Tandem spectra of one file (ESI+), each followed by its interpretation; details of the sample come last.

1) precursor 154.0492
• 67.041   3
• 78.034   7 C5H4N+ (C2H4O3 lost)
• 80.049   5 C5H6N+ (C2H2O3 lost)
• 96.045   5 C5H6NO+ (C2H2O2 lost)
• 108.043   42 C6H6NO+ (CH2O2 lost)
• 109.047   5
• 110.059   24
• 111.029   4
• 123.006   3
• 126.054   20 C6H8NO2+ (CO lost)
• 127.055   2
• 139.025   5 C6H5NO3+•
• 140.031   8
• 154.049   100 C7H8NO3+ (precursor)
Interpretation: Likely formula C7H7NO3 ([M+H]+, ion C7H8NO3+). Estimated probability 0.98. It comes off at 0.6 min.
Possible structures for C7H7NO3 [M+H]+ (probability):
0.18 1-Methyl-6-oxo-1,6-dihydropyridine-3-carboxylic acid, Cn1cc(C(=O)O)ccc1=O
0.82 something else

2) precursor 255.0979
• 119.073   25 C8H9N+•
• 123.080   7
• 130.064   15 C9H8N+
• 131.071   32
• 139.077   9
• 148.064   6
• 149.096   6 C10H13O+
• 151.062   11 C8H9NO2+•
• 159.054   9 C9H7N2O+ (C2H8O4 lost)
• 160.064   12
• 165.065   100 C8H9N2O2+ (C3H6O3 lost)
• 166.068   8
• 177.065   12 C9H9N2O2+ (C2H6O3 lost)
• 195.074   26
Interpretation: The ion is C11H15N2O5+. Estimated probability 1.00. It comes off at 1.5 min.

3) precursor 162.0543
• 89.038   53 C7H5+ (C2H3NO2 lost)
• 91.054   71 C7H7+ (C2HNO2 lost)
• 92.054   9
• 103.051   9
• 105.068   7
• 116.049   100 C8H6N+ (CH2O2 lost)
• 117.056   50 C8H7N+•
• 118.064   34
• 119.066   13
• 120.042   7
• 134.060   10 C8H8NO+ (CO lost)
• 144.043   77 C9H6NO+ (H2O lost)
• 145.043   5
• 160.087   5
Interpretation: Likely formula C9H7NO2 ([M+H]+, ion C9H8NO2+). Estimated probability 0.95. It comes off at 2.9 min.

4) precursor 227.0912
• 69.034   14 C4H5O+
• 83.012   37 C4H3O2+
• 93.070   14 C7H9+
• 97.064   25 C6H9O+
• 105.044   8
• 111.043   24 C6H7O2+
• 111.080   37 C7H11O+
• 123.079   7
• 125.022   52 C6H5O3+
• 125.059   71 C7H9O2+
• 139.075   19 C8H11O2+ (C3H4O3 lost)
• 149.060   10
• 167.070   100 C9H11O3+ (C2H4O2 lost)
• 185.080   11 C9H13O4+ (C2H2O lost)
Interpretation: Likely formula C11H14O5 ([M+H]+, ion C11H15O5+). Estimated probability 0.99. It comes off at 2.9 min.
Possible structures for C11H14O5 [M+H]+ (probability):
0.44 Ampelopyrone, CC(=O)OC(C)Cc1cc(O)c(C)c(=O)o1
0.56 something else

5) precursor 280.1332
• 91.054   28 C7H7+
• 105.033   32 C7H5O+
• 129.069   39 C10H9+
• 131.049   25 C9H7O+
• 157.064   51 C11H9O+
• 202.077   41 C16H10+•
• 217.101   83 C17H13+ (CH5NO2 lost)
• 227.085   32 C18H11+ (2 H2O + NH3 lost)
• 234.128   27 C17H16N+ (CH2O2 lost)
• 235.111   42 C17H15O+ (CH3NO lost)
• 245.096   43
• 262.123   65 C18H16NO+ (H2O lost)
• 263.109   30
• 280.133   100 C18H18NO2+ (precursor)
Interpretation: Likely formula C18H17NO2 ([M+H]+, ion C18H18NO2+). Estimated probability 0.89. It comes off at 3.2 min.

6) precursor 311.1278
• 105.033   20 C7H5O+
• 107.048   25 C7H7O+
• 121.028   42 C7H5O2+
• 128.061   22 C10H8+•
• 129.069   100 C10H9+
• 141.069   35 C11H9+
• 145.065   16 C10H9O+
• 157.065   72 C11H9O+
• 173.059   27 C11H9O2+
• 185.059   76 C12H9O2+
• 215.086   28 C17H11+ (C2H8O4 lost)
• 233.096   33 C17H13O+ (C2H6O3 lost)
• 251.107   46
• 261.091   13 C18H13O2+ (CH6O2 lost)
Interpretation: The ion is C19H19O4+. Estimated probability 0.98. It comes off at 3.4 min.

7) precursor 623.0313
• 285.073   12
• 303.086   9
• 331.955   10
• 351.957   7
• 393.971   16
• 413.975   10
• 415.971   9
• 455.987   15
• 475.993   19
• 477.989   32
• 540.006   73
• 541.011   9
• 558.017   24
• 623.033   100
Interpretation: No confident match or formula. It comes off at 3.5 min.

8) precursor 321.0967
• 169.065   17 C12H9O+
• 186.067   17 C12H10O2+•
• 198.067   16 C13H10O2+•
• 213.091   18
• 214.062   22 C13H10O3+•
• 225.054   15 C14H9O3+ (C2H8O4 lost)
• 229.086   100 C14H13O3+ (C2H4O4 lost)
• 230.089   16
• 239.070   21 C15H11O3+ (CH6O4 lost)
• 241.085   16 C15H13O3+ (CH4O4 lost)
• 257.081   72 C15H13O4+ (CH2O2 + H2O lost)
• 285.075   94 C16H13O5+ (2 H2O lost)
• 286.079   16
• 303.086   29 C16H15O6+ (H2O lost)
Interpretation: Likely formula C16H16O7 ([M+H]+, ion C16H17O7+). Estimated probability 0.99. It comes off at 3.5 min.
Possible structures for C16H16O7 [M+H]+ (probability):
0.28 barceloneic acid A, COc1cc(O)c(Oc2cc(C)cc(O)c2C(=O)O)c(CO)c1
0.05 Dactylariol, COc1cc(O)c2c(c1)C(=O)C1=C(CC(O)C(C)(O)C1O)C2=O
0.67 something else

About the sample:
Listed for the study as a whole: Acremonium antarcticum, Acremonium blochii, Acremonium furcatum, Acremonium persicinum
MS platform: impact HD
Preparation in this study: Fungi grown on Cheerios-based medium, extracted, analysed by LC-MS/MS on a Bruker impact HD QTOF.
Medium: Cheerios-based medium
Method: LC-MS/MS, Bruker impact HD
Study: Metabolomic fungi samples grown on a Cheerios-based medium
